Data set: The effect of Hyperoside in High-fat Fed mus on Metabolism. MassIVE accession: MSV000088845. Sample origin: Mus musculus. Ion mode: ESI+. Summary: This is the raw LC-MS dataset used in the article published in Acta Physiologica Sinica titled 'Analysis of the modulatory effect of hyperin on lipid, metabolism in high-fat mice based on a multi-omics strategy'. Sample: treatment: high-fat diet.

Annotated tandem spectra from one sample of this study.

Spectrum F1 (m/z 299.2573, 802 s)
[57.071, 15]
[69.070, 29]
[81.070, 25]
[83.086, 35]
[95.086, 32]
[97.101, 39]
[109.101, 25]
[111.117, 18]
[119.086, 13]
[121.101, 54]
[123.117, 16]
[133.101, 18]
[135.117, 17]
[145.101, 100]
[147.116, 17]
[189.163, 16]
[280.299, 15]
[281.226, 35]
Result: Composition C18H35O3+; not identified further.

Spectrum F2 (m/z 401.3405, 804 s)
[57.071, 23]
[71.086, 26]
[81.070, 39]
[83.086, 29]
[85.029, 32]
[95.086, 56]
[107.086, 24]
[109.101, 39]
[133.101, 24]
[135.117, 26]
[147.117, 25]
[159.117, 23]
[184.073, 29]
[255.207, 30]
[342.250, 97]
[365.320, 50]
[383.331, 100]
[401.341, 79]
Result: Composition C27H45O2+; not identified further.
Ranked candidates for C27H44O2 [M+H]+: 5alpha-Cholestane-3,6-dione, CC(C)CCCC(C)C1CCC2C3CC(=O)C4CC(=O)CCC4(C)C3CCC12C, p=8% | cholesta-5,7-dien-3beta,25-diol, CC(CCCC(C)(C)O)C1CCC2C3=CC=C4CC(O)CCC4(C)C3CCC21C, p=7% | 7-Oxocholesterol, CC(C)CCCC(C)C1CCC2C3C(=O)C=C4CC(O)CCC4(C)C3CCC12C, p=4% | CC(C)CCCC(C)C1CCC2C3C(C=O)=C4CC(O)CCC4(C)C3CCC12C, p=4% | alfacalcidol, C=C1C(=CC=C2CCCC3(C)C2CCC3C(C)CCCC(C)C)CC(O)CC1O, p=3% | none of these, p=74%

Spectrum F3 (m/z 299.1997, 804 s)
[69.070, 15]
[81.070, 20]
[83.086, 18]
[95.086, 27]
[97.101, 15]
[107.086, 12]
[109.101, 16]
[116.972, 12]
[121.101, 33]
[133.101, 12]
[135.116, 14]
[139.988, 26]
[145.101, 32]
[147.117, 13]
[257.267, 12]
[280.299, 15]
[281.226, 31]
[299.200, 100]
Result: Composition C20H27O2+; not identified further.
Ranked candidates for C20H28O3 [M+H-H2O]+: CC(C)(O)c1ccc2c(c1)CCC1C(C)(C(=O)O)CCCC21C, p=17% | Spongia-13(16),14-dien-19-oic acid, CC1(C(=O)O)CCCC2(C)C1CCC1(C)c3cocc3CCC12, p=4% | CC(C)c1ccc2c(c1)C(O)CC1C(C)(C(=O)O)CCCC21C, p=3% | none of these, p=76%
